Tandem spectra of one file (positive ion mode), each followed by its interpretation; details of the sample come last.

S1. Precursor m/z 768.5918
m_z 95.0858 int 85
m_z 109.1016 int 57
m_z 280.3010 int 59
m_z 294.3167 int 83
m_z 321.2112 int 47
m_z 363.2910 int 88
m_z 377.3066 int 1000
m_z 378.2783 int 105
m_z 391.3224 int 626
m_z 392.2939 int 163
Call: The ion is C44H83NO7P+. tR 1395 s.

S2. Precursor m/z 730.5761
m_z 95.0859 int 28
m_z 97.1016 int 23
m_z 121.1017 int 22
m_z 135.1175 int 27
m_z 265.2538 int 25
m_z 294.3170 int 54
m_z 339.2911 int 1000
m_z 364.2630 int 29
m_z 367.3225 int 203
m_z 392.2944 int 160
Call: The ion is C41H81NO7P+. tR 1396 s.

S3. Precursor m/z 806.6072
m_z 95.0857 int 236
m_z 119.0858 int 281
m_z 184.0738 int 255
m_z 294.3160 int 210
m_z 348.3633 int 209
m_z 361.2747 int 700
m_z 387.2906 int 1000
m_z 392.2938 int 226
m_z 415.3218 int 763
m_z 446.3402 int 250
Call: Peaks explained: 415.3218 C27H43O3+, 387.2906 C25H39O3+, 361.2747 C23H37O3+. The ion is C47H85NO7P+. tR 1397 s.

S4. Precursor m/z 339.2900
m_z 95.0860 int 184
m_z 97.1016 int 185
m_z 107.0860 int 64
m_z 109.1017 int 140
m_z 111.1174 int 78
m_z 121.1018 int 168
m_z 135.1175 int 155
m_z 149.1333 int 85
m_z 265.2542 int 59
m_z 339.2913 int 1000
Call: The ion is C21H39O3+. tR 1397 s.

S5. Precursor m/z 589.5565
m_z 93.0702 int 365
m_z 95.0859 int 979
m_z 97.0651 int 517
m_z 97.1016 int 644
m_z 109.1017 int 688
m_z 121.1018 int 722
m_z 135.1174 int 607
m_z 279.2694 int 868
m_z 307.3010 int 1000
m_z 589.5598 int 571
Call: The ion is C39H73O3+. tR 1400 s.

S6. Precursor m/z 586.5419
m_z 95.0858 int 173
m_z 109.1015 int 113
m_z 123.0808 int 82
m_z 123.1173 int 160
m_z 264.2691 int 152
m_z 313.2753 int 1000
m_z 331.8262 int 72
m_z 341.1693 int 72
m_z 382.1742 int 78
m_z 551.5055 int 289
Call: Fragments are those of a diacylglycerol. Mass fits DG 16:0_16:0, C35H68O5, as [M+NH4]+. tR 1405 s.

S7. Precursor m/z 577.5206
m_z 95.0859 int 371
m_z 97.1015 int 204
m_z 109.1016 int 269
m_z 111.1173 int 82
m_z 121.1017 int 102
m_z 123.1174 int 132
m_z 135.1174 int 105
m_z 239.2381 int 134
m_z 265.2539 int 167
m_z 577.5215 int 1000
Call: The ion is C37H69O4+. Class: Glycerolipids. tR 1407 s.

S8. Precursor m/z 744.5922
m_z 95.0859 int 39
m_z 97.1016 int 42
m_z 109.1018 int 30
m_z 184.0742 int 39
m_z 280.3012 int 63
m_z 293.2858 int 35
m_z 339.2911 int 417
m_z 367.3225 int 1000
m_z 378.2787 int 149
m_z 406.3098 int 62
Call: Fragment formulas: 406.3098 C21H45NO4P+, 378.2787 C19H41NO4P+, 367.3225 C23H43O3+, 339.2911 C21H39O3+, 280.3012 C19H38N+, 97.1016 C7H13+. C42H83NO7P+; most likely C42H82NO7P as [M+H]+. No structure assigned. tR 1410 s.

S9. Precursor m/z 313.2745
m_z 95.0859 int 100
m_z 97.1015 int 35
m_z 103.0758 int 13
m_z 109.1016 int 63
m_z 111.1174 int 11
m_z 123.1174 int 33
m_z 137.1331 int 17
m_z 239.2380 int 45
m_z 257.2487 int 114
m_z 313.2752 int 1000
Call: Fragment formulas: 257.2487 C16H33O2+, 109.1016 C8H13+, 95.0859 C7H11+. The ion is C19H37O3+. tR 1414 s.

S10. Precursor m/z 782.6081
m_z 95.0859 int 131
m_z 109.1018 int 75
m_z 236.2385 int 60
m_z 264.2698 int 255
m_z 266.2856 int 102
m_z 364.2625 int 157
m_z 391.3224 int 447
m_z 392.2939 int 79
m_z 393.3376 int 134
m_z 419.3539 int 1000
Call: The ion is C45H85NO7P+. tR 1414 s.

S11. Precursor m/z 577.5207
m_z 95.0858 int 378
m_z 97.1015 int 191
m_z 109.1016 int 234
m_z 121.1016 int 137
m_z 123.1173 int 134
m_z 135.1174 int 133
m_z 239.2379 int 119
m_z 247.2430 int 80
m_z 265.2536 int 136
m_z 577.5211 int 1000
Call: Fragments: 121.1016 C9H13+, 109.1016 C8H13+, 97.1015 C7H13+, 95.0858 C7H11+. The ion is C37H69O4+. Class: Glycerolipids. tR 1415 s.

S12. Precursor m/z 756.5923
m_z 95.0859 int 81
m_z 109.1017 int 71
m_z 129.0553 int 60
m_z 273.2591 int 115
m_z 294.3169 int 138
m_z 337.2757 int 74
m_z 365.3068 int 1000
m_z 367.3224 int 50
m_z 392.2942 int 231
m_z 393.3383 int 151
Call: Peaks explained: 393.3383 C25H45O3+, 392.2942 C20H43NO4P+, 365.3068 C23H41O3+, 294.3169 C20H40N+, 273.2591 C20H33+, 95.0859 C7H11+. The ion is C43H83NO7P+. Class: Glycerophospholipids. tR 1417 s.

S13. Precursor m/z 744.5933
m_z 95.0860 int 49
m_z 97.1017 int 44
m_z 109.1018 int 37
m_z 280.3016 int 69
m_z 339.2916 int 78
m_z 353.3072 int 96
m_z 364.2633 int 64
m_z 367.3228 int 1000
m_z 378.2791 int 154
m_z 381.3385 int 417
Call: C42H83NO7P+; most likely C42H82NO7P as [M+H]+. No structure assigned. tR 1419 s.

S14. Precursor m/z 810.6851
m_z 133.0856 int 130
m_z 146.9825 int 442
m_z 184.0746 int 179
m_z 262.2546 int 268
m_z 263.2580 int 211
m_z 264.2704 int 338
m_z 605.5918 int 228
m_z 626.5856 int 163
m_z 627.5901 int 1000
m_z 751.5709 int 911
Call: [M+H]+ of HexCer 42:2;O2, C48H91NO8 (rule-based lipid annotation). tR 1419 s.

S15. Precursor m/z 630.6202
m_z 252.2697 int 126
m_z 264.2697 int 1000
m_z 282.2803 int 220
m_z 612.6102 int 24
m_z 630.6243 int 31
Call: C42H80NO2+; most likely C42H81NO3 as [M+H-H2O]+. No structure assigned. tR 1420 s.

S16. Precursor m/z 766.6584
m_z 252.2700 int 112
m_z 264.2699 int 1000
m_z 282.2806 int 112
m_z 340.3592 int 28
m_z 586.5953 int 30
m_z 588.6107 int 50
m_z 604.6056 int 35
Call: Main product ions: 264.2699 C18H34N+, 252.2700 C17H34N+. The ion is C46H88NO7+. tR 1423 s.

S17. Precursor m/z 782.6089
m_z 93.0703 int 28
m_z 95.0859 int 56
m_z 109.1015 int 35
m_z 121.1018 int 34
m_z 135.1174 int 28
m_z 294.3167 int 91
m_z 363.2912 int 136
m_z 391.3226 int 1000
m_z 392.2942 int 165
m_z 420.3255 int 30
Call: The ion is C45H85NO7P+. tR 1423 s.

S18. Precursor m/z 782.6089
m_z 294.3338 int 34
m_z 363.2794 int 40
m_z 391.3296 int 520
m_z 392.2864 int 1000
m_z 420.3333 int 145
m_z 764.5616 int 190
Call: The ion is C45H85NO7P+. Class: Glycerophospholipids. tR 1423 s.

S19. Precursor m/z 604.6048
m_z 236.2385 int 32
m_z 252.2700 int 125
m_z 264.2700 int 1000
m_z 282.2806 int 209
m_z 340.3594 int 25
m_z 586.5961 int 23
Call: [M+H-H2O]+ of Cer 18:1;O2/22:0, C40H79NO3 (rule-based lipid annotation). Double-bond positions are not determined. tR 1424 s.

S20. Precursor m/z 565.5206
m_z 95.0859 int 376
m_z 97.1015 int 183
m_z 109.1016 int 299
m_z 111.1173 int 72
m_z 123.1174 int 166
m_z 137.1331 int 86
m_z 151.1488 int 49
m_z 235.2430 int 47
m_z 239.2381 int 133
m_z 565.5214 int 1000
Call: The ion is C36H69O4+. tR 1426 s.

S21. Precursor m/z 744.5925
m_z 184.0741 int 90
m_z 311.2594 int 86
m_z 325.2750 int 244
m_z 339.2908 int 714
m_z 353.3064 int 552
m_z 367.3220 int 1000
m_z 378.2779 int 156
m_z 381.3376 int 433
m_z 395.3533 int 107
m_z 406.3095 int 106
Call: C42H83NO7P+; most likely C42H82NO7P as [M+H]+. No structure assigned. tR 1428 s.

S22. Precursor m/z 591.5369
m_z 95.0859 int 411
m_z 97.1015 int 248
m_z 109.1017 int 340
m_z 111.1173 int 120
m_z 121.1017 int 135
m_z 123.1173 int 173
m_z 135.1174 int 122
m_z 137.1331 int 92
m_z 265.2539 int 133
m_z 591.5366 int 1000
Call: C38H71O4+; most likely C38H72O5 as [M+H-H2O]+. No structure assigned. Class: Glycerolipids. tR 1432 s.

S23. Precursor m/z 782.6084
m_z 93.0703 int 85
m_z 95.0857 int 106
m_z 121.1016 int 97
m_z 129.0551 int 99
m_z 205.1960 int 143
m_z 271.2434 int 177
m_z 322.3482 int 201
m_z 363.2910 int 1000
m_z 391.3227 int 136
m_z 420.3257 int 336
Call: The ion is C45H85NO7P+. Class: Glycerophospholipids. tR 1440 s.

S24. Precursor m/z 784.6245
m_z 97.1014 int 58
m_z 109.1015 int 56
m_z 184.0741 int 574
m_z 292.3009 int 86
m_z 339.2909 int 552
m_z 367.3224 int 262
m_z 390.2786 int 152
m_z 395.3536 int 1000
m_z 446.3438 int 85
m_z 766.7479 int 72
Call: Peaks explained: 395.3536 C25H47O3+, 184.0741 C5H15NO4P+. The ion is C45H87NO7P+. tR 1445 s.

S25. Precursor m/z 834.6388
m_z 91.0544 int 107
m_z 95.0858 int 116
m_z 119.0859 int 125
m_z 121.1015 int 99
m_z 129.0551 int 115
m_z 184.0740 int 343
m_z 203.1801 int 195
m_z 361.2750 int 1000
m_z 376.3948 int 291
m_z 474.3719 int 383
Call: Peaks explained: 474.3719 C26H53NO4P+, 361.2750 C23H37O3+, 184.0740 C5H15NO4P+. The ion is C49H89NO7P+. tR 1448 s.

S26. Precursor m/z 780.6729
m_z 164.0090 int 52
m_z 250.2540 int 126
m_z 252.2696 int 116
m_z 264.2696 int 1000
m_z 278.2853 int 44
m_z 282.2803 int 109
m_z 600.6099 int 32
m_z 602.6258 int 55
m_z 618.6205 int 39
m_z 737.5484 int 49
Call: Peaks explained: 282.2803 C18H36NO+, 264.2696 C18H34N+, 252.2696 C17H34N+, 250.2540 C17H32N+. C47H90NO7+; most likely C47H91NO8 as [M+H-H2O]+. No structure assigned. tR 1450 s.

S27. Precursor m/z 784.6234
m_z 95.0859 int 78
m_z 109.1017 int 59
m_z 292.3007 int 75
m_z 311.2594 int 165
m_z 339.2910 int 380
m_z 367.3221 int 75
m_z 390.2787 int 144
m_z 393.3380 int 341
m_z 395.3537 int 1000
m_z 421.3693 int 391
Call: The ion is C45H87NO7P+. tR 1453 s.

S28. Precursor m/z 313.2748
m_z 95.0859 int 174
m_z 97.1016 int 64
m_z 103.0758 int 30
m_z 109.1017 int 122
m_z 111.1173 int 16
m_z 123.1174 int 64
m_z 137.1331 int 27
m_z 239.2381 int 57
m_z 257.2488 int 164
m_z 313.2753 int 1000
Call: Main product ions: 257.2488 C16H33O2+, 239.2381 C16H31O+, 123.1174 C9H15+, 109.1017 C8H13+, 97.1016 C7H13+, 95.0859 C7H11+. The ion is C19H37O3+. tR 1457 s.

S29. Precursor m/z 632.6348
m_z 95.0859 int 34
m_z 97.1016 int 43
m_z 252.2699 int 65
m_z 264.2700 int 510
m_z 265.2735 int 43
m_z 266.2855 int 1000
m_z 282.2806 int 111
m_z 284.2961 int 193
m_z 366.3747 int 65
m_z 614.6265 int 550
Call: The ion is C42H82NO2+. tR 1474 s.

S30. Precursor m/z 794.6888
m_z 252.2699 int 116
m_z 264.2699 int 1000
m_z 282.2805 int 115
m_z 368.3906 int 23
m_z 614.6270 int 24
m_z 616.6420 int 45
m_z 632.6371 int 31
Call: C48H92NO7+; most likely C48H93NO8 as [M+H-H2O]+. No structure assigned. tR 1483 s.

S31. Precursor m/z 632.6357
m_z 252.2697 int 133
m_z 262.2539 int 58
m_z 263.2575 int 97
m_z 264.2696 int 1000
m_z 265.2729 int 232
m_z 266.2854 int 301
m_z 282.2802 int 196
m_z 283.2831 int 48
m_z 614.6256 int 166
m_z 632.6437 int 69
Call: Head-group and chain ions give ceramide: Cer 18:1;O2/24:0, C42H83NO3, [M+H-H2O]+. tR 1484 s.

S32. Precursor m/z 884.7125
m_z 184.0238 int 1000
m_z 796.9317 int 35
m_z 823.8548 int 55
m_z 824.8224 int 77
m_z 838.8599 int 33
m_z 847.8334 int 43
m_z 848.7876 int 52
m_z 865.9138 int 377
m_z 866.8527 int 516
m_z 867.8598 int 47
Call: No confident match or formula. tR 1485 s.

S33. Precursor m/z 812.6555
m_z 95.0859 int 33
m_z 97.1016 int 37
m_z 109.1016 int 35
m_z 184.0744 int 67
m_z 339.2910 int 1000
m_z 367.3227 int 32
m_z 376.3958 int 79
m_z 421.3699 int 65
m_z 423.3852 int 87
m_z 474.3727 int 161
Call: Assigned ions: 474.3727 C26H53NO4P+, 423.3852 C27H51O3+, 339.2910 C21H39O3+. C47H91NO7P+; most likely C47H90NO7P as [M+H]+. No structure assigned. tR 1496 s.

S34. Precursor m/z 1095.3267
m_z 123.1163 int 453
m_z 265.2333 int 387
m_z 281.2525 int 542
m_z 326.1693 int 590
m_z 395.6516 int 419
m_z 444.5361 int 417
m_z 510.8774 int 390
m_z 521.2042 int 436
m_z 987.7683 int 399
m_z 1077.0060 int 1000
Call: Unassigned. tR 1513 s.

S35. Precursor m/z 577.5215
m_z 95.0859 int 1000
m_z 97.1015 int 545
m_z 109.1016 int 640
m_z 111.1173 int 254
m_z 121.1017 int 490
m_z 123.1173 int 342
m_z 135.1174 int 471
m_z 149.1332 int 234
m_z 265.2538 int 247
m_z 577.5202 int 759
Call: Fragment formulas: 109.1016 C8H13+, 95.0859 C7H11+. The ion is C37H69O4+. tR 1523 s.

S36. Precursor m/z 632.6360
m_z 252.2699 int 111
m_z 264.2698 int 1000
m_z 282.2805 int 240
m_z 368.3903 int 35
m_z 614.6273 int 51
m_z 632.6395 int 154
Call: Assigned ions: 282.2805 C18H36NO+, 264.2698 C18H34N+. ceramide; Cer 18:1;O2/24:0; C42H83NO3; [M+H-H2O]+. tR 1526 s.

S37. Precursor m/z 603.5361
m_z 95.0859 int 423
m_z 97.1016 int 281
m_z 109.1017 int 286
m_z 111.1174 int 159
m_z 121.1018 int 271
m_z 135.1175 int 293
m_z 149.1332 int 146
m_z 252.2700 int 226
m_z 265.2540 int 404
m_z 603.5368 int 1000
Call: C39H71O4+; most likely C39H72O5 as [M+H-H2O]+. No structure assigned. Class: Glycerolipids. tR 1529 s.

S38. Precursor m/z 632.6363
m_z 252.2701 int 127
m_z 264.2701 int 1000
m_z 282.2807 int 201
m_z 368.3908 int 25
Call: Lipid: Cer 18:1;O2/24:0 (C42H83NO3, [M+H-H2O]+). Double-bond positions are not determined. tR 1534 s.

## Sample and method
Species: Homo sapiens
Mass spectrometer: LTQ Orbitrap Velos
Study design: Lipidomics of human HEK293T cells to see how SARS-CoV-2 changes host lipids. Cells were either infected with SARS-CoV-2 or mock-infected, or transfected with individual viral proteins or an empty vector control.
Material: cells
Treatment: mock infection
Time: 24 h
Strain: HEK293T-ACE2
Title: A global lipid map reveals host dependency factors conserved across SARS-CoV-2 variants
